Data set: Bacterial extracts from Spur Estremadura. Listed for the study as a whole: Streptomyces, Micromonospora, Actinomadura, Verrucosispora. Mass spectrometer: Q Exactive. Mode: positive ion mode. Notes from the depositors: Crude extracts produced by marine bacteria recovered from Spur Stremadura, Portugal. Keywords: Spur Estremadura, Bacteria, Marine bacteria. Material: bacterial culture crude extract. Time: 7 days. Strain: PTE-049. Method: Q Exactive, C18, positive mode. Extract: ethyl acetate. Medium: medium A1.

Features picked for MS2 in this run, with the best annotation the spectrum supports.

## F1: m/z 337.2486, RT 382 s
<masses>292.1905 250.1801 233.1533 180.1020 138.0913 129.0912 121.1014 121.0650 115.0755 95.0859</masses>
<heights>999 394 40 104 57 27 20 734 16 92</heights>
<ann>"C17H26NO3+" "C15H24NO2+" "" "C10H14NO2+" "C8H12NO+" "" "" "C8H9O+" "" "C7H11+"</ann>
Assignment: Ion formula probably C19H33N2O3+. Confidence 0.86.

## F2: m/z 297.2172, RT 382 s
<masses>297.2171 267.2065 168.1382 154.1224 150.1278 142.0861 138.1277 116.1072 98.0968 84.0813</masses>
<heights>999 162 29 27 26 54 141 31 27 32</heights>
<ann>"precursor" "C15H27N2O2+" "C10H18NO+" "C9H16NO+" "C10H16N+" "C7H12NO2+" "C9H16N+" "C6H14NO+" "C6H12N+" "C5H10N+"</ann>
Assignment: Composition C16H29N2O3+; not identified further. Confidence 0.95.

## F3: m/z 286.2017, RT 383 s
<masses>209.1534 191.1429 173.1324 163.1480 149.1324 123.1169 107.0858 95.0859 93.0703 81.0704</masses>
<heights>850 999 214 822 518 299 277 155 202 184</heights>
<ann>"C13H21O2+" "C13H19O+" "C13H17+" "C12H19+" "C11H17+" "C9H15+" "C8H11+" "C7H11+" "C7H9+" "C6H9+"</ann>
Assignment: Composition C15H28NO4+; not identified further. Confidence 1.00.

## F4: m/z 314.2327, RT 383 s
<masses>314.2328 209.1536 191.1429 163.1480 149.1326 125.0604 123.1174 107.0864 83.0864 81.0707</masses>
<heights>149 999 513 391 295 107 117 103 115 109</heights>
<ann>"precursor" "C13H21O2+" "" "C12H19+" "C11H17+" "C7H9O2+" "C9H15+" "C8H11+" "C6H11+" "C6H9+"</ann>
Assignment: Ion C17H32NO4+, likely [M+NH4]+ of C17H28O4; structure open. Confidence 0.99.

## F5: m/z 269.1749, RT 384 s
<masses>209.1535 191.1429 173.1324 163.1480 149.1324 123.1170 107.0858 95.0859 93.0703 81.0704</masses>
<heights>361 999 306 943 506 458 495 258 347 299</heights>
<ann>"C13H21O2+" "C13H19O+" "C13H17+" "C12H19+" "C11H17+" "C9H15+" "C8H11+" "C7H11+" "C7H9+" "C6H9+"</ann>
Assignment: Ion C15H25O4+, likely [M+H]+ of C15H24O4; structure open. Confidence 0.84.

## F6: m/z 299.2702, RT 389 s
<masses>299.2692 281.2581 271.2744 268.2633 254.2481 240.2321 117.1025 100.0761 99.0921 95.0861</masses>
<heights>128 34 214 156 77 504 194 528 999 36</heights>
<ann>"precursor" "" "C16H35N2O+" "" "C16H32NO+" "C15H30NO+" "C5H13N2O+" "C5H10NO+" "C5H11N2+" ""</ann>
Assignment: Ion C17H35N2O2+, likely [M+H]+ of C17H34N2O2; structure open. Confidence 0.94.
Structure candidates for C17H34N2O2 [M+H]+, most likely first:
- 0.08 CCCCCCCCCCCC(=O)NCCCN(C)C=O (in silico)
- 0.03 CCCCCCCCCCCC(=O)NCCCCNC=O (in silico)
- 0.89 not listed

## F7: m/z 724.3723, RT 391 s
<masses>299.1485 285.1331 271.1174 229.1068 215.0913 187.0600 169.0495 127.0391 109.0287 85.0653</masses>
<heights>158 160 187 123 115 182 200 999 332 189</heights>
<ann>"C15H23O6+" "C14H21O6+" "C13H19O6+" "C11H17O5+" "C10H15O5+" "C8H11O5+" "C8H9O4+" "C6H7O3+" "C6H5O2+" "C5H9O+"</ann>
Assignment: Ion C33H58NO16+, likely [M+NH4]+ of C33H54O16; structure open. Confidence 0.99.

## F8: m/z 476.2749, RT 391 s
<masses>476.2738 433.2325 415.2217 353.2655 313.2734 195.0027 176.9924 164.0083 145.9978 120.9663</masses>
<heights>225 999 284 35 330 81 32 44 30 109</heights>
<ann>"precursor" "C19H39NaO7P+" "C19H37NaO6P+" "C19H38NaO4+" "C19H37O3+" "C3H9NaO6P+" "C3H7NaO5P+" "C2H8NNaO4P+" "C2H6NNaO3P+" ""</ann>
Assignment: [M+Na]+ of LPE 16:0, C21H44NO7P; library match, given at the level the spectrum supports.

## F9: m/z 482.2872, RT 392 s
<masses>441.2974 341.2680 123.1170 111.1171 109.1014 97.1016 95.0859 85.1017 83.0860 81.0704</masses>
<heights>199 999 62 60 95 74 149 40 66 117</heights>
<ann>"" "C20H37O4+" "C9H15+" "C8H15+" "C8H13+" "C7H13+" "C7H11+" "" "C6H11+" "C6H9+"</ann>
Assignment: Composition C22H45NO8P+; not identified further. Class: Glycerophospholipids. Confidence 1.00.

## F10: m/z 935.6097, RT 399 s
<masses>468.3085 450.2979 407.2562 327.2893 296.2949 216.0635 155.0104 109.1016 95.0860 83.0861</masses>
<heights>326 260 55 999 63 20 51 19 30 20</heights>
<ann>"C22H47NO7P+" "C22H45NO6P+" "C20H40O6P+" "C20H39O3+" "C19H38NO+" "" "C3H8O5P+" "" "" ""</ann>
Assignment: Composition C44H93N2O14P2+; not identified further. Class: Glycerophospholipids. Confidence 0.96.

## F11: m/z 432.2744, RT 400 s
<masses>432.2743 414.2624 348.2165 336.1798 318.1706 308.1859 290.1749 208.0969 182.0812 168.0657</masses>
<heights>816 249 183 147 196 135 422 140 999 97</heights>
<ann>"precursor" "C25H36NO4+" "C20H30NO4+" "C18H26NO5+" "C18H24NO4+" "C17H26NO4+" "C17H24NO3+" "C11H14NO3+" "C9H12NO3+" "C8H10NO3+"</ann>
Assignment: Ion C25H38NO5+, likely [M+H]+ of C25H37NO5; structure open. Confidence 0.93.

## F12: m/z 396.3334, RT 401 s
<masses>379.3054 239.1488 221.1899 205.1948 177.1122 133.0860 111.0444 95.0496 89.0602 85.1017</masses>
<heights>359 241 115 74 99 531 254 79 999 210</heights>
<ann>"C20H43O6+" "C10H23O6+" "" "C15H25+" "C8H17O4+" "C6H13O3+" "C6H7O2+" "C6H7O+" "C4H9O2+" "C6H13+"</ann>
Assignment: Ion C20H46NO6+, likely [M+NH4]+ of C20H42O6; structure open. Confidence 0.94.
Structure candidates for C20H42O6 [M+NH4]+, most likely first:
- 0.52 2-[2-[2-[2-(2-decoxyethoxy)ethoxy]ethoxy]ethoxy]ethanol, CCCCCCCCCCOCCOCCOCCOCCOCCO
- 0.06 CCCCC(C)CCCCOCCOCCOCCOCCOCCO
- 0.05 CCCCCCC(C)CCOCCOCCOCCOCCOCCO
- 0.04 CC(C)CCCCCCCOCCOCCOCCOCCOCCO
- 0.04 CCCCCC(C)CCCOCCOCCOCCOCCOCCO
- 0.29 not listed

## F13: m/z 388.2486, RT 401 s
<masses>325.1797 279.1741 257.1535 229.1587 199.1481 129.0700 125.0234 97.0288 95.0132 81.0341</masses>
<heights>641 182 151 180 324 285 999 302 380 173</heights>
<ann>"C21H25O3+" "C20H23O+" "C17H21O2+" "C16H21O+" "C15H19+" "C10H9+" "C6H5O3+" "C5H5O2+" "C5H3O2+" "C5H5O+"</ann>
Assignment: Ion formula probably C23H34NO4+. Confidence 0.82.

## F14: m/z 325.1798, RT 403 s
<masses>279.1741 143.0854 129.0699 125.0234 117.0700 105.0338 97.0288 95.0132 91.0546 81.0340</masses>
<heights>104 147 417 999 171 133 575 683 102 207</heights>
<ann>"C20H23O+" "C11H11+" "C10H9+" "C6H5O3+" "C9H9+" "C7H5O+" "C5H5O2+" "C5H3O2+" "C7H7+" "C5H5O+"</ann>
Assignment: Composition C21H25O3+; not identified further. Confidence 0.99. May be an in-source fragment of F13.

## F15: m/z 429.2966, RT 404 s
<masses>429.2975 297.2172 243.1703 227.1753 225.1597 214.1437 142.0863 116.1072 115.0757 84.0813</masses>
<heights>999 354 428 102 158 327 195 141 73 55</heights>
<ann>"precursor" "C16H29N2O3+" "C12H23N2O3+" "C12H23N2O2+" "C12H21N2O2+" "C11H20NO3+" "C7H12NO2+" "C6H14NO+" "C6H11O2+" "C5H10N+"</ann>
Assignment: Composition C22H41N2O6+; not identified further. Confidence 0.95.

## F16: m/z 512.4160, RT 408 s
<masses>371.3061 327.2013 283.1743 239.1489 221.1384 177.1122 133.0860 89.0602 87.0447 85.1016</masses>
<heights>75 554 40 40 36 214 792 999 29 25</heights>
<ann>"" "C14H31O8+" "C12H27O7+" "" "" "C8H17O4+" "C6H13O3+" "C4H9O2+" "" ""</ann>
Assignment: Ion C26H58NO8+, likely [M+NH4]+ of C26H54O8; structure open. Class: Organooxygen compounds. Confidence 0.96.
Structure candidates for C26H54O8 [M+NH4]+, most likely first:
- 0.30 Dodecylheptaglycol, CCCCCCCCCCCCOCCOCCOCCOCCOCCOCCOCCO
- 0.05 CCCCCCCCCCC(C)OCCOCCOCCOCCOCCOCCOCCO (in silico)
- 0.65 not listed

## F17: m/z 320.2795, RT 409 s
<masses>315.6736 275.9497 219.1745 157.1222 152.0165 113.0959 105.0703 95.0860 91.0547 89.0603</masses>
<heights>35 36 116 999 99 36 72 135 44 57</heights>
<ann>"" "" "" "C9H17O2+" "" "" "C8H9+" "C7H11+" "C7H7+" ""</ann>
Assignment: Composition C17H38NO4+; not identified further. Confidence 0.95.

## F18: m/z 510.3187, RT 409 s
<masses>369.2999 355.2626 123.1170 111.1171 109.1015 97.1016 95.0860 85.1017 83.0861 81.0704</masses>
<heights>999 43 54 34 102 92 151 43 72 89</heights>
<ann>"C22H41O4+" "C17H40O5P+" "C9H15+" "" "C8H13+" "C7H13+" "C7H11+" "C6H13+" "C6H11+" "C6H9+"</ann>
Assignment: Composition C24H49NO8P+; not identified further. Confidence 0.99.

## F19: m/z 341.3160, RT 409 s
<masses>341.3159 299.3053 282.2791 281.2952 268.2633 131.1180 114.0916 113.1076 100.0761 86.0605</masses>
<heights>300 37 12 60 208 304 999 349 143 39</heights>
<ann>"precursor" "" "" "C18H37N2+" "C17H34NO+" "C6H15N2O+" "C6H12NO+" "C6H13N2+" "C5H10NO+" ""</ann>
Assignment: Ion C20H41N2O2+, likely [M+H]+ of C20H40N2O2; structure open. Class: Carboximidic acids and derivatives. Confidence 0.94.
Structure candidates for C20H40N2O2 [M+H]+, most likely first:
- 0.09 N-Acetyl-Myristoyl-Putrescine, CCCCCCCCCCCCCC(=O)NCCCCNC(C)=O (in silico)
- 0.91 not listed

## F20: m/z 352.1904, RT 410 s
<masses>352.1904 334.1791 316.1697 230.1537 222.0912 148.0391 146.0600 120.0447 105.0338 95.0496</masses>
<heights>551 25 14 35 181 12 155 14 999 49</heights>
<ann>"precursor" "" "" "" "C15H12NO+" "" "C9H8NO+" "" "C7H5O+" "C6H7O+"</ann>
Assignment: Composition C22H26NO3+; not identified further. Confidence 1.00.

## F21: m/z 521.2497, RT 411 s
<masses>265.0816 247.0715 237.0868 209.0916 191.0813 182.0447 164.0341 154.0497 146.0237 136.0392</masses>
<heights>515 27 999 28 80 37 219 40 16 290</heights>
<ann>"C12H13N2O5+" "C12H11N2O4+" "C11H13N2O4+" "C10H13N2O3+" "C10H11N2O2+" "C8H8NO4+" "C8H6NO3+ from *C(=O)c1cccc(NC=O)c1O" "C7H8NO3+" "" "C7H6NO2+ from *c1cccc(NC=O)c1O"</ann>
Assignment: Level 2: Antimycin A3 | C26H36N2O9 | [M+H]+ | CC1OC(=O)C(CCCC)C(OC(=O)CC(C)C)C(C)OC(=O)C1NC(=O)c1cccc(NC=O)c1O

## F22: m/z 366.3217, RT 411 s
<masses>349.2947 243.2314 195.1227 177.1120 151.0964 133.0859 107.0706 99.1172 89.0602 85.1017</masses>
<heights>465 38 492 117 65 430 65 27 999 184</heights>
<ann>"C19H41O5+" "" "C8H19O5+" "" "C6H15O4+" "" "C4H11O3+" "" "" "C6H13+"</ann>
Assignment: Ion C19H44NO5+, likely [M+NH4]+ of C19H40O5; structure open. Confidence 0.99.
Structure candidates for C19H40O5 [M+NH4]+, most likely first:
- 0.49 2-[2-[2-(2-undecoxyethoxy)ethoxy]ethoxy]ethanol, CCCCCCCCCCCOCCOCCOCCOCCO
- 0.51 not listed

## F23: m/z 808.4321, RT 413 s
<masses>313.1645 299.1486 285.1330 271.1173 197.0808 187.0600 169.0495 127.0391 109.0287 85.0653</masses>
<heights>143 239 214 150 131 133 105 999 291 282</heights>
<ann>"C16H25O6+" "C15H23O6+" "C14H21O6+" "C13H19O6+" "C10H13O4+" "C8H11O5+" "C8H9O4+" "C6H7O3+" "C6H5O2+" "C5H9O+"</ann>
Assignment: Ion C38H66NO17+, likely [M+NH4]+ of C38H62O17; structure open. Confidence 0.93.

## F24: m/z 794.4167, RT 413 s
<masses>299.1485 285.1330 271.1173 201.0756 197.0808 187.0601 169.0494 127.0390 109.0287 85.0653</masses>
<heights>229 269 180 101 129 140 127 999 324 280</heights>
<ann>"C15H23O6+" "C14H21O6+" "C13H19O6+" "C9H13O5+" "C10H13O4+" "C8H11O5+" "C8H9O4+" "C6H7O3+" "C6H5O2+" "C5H9O+"</ann>
Assignment: Ion C37H64NO17+, likely [M+NH4]+ of C37H60O17; structure open. Confidence 0.93.

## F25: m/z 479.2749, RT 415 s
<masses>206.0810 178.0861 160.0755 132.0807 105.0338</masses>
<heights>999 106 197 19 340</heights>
<ann>"C11H12NO3+" "C10H12NO2+" "C10H10NO+" "" "C7H5O+"</ann>
Assignment: Composition C25H39N2O7+; not identified further. Confidence 0.91.

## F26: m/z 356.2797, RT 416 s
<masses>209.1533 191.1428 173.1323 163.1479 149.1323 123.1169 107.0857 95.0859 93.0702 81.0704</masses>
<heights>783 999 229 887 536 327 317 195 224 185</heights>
<ann>"C13H21O2+" "C13H19O+" "C13H17+" "C12H19+" "C11H17+" "C9H15+" "C8H11+" "C7H11+" "C7H9+" "C6H9+"</ann>
Assignment: Ion C20H38NO4+, likely [M+NH4]+ of C20H34O4; structure open. Confidence 0.98.

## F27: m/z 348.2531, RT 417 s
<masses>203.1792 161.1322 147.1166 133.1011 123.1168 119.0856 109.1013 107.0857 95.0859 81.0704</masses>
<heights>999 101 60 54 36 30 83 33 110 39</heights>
<ann>"C15H23+" "C12H17+" "C11H15+" "C10H13+" "" "" "C8H13+" "" "C7H11+" ""</ann>
Assignment: Composition C21H34NO3+; not identified further. Confidence 1.00.

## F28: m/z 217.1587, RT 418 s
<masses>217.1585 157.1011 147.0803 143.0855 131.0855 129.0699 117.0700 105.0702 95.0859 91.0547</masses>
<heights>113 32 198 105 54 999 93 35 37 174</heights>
<ann>"precursor" "" "C10H11O+" "C11H11+" "C10H11+" "C10H9+" "C9H9+" "" "" "C7H7+"</ann>
Assignment: Composition C15H21O+; not identified further. Confidence 1.00.

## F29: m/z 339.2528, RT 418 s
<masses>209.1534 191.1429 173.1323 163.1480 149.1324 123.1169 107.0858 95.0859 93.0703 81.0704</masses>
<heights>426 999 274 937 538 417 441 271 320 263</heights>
<ann>"C13H21O2+" "C13H19O+" "C13H17+" "C12H19+" "C11H17+" "C9H15+" "C8H11+" "C7H11+" "C7H9+" "C6H9+"</ann>
Assignment: Ion C20H35O4+, likely [M+H]+ of C20H34O4; structure open. Confidence 0.84.

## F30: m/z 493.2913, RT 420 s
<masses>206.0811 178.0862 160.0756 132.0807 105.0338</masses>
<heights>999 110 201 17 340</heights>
<ann>"C11H12NO3+" "C10H12NO2+" "C10H10NO+" "" "C7H5O+"</ann>
Assignment: Composition C26H41N2O7+; not identified further. Confidence 0.91.
Structure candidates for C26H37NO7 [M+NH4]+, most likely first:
- 0.14 Neoantimycin B, CCCCCCC1C(=O)OC(C)C(NC(=O)c2ccccc2)C(=O)OC(C)C1OC(=O)C(C)C
- 0.86 not listed

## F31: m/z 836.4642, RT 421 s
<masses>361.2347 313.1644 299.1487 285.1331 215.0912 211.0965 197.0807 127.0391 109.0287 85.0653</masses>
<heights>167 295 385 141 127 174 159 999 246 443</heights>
<ann>"" "C16H25O6+" "C15H23O6+" "C14H21O6+" "C10H15O5+" "C11H15O4+" "C10H13O4+" "C6H7O3+" "C6H5O2+" "C5H9O+"</ann>
Assignment: Ion C40H70NO17+, likely [M+NH4]+ of C40H66O17; structure open. Confidence 0.97.

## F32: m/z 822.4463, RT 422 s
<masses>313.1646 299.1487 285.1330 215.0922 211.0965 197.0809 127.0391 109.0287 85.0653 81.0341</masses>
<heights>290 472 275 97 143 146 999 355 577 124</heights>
<ann>"C16H25O6+" "C15H23O6+" "C14H21O6+" "C10H15O5+" "C11H15O4+" "C10H13O4+" "C6H7O3+" "C6H5O2+" "C5H9O+" "C5H5O+"</ann>
Assignment: Ion C39H68NO17+, likely [M+NH4]+ of C39H64O17; structure open. Confidence 0.97.

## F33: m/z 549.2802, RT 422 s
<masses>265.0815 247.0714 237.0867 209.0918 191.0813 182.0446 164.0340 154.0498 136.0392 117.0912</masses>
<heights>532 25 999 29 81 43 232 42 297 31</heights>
<ann>"C12H13N2O5+" "C12H11N2O4+" "C11H13N2O4+" "C10H13N2O3+" "C10H11N2O2+" "C8H8NO4+" "C8H6NO3+ from *C(=O)c1cccc(NC=O)c1O" "C7H8NO3+" "C7H6NO2+ from *c1cccc(NC=O)c1O" ""</ann>
Assignment: Neutral formula C28H40N2O9 ([M+H]+); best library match Antimycin A, SMILES CCCCCCC1C(=O)OC(C)C(NC(=O)c2cccc(NC=O)c2O)C(=O)OC(C)C1OC(=O)CC(C)C.

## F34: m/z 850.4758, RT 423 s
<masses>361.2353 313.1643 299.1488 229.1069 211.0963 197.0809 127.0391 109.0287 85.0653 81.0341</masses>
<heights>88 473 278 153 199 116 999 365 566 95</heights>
<ann>"" "C16H25O6+" "C15H23O6+" "C11H17O5+" "C11H15O4+" "C10H13O4+" "C6H7O3+" "C6H5O2+" "C5H9O+" "C5H5O+"</ann>
Assignment: Ion C41H72NO17+, likely [M+NH4]+ of C41H68O17; structure open. Confidence 0.92.

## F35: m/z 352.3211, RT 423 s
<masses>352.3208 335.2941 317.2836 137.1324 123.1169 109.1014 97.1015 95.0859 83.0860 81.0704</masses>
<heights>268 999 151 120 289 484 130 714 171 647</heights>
<ann>"precursor" "C22H39O2+" "C22H37O+" "C10H17+" "C9H15+" "C8H13+" "C7H13+" "C7H11+" "C6H11+" "C6H9+"</ann>
Assignment: Composition C22H42NO2+; not identified further. Confidence 1.00.

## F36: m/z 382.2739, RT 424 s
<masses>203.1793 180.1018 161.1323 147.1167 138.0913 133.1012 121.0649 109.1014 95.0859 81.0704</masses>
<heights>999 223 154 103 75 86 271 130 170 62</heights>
<ann>"C15H23+" "C10H14NO2+" "C12H17+" "C11H15+" "C8H12NO+" "C10H13+" "C8H9O+" "C8H13+" "C7H11+" "C6H9+"</ann>
Assignment: Composition C25H36NO2+; not identified further. Confidence 0.96.

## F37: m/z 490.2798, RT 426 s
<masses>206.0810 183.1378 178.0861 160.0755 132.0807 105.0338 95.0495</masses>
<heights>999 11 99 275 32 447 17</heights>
<ann>"C11H12NO3+" "" "C10H12NO2+" "C10H10NO+" "" "C7H5O+" ""</ann>
Assignment: Composition C27H40NO7+; not identified further. Class: Carboxylic acids and derivatives. Confidence 0.96.
Structure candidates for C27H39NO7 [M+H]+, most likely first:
- 0.27 Neoantimycin A, CCCCCCC1C(=O)OC(C)C(NC(=O)c2ccccc2)C(=O)OC(C)C1OC(=O)C(C)CC
- 0.16 CCCCCCC1C(=O)OC(C)C(NC(=O)c2ccccc2)C(=O)OCC(C)C1OC(=O)C(C)C
- 0.57 not listed

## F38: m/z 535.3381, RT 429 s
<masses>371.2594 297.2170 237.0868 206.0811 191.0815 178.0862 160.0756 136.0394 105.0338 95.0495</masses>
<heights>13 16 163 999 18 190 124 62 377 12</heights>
<ann>"" "" "C11H13N2O4+" "C11H12NO3+" "" "C10H12NO2+" "C10H10NO+" "C7H6NO2+" "C7H5O+" ""</ann>
Assignment: Composition C29H47N2O7+; not identified further. Confidence 0.97.
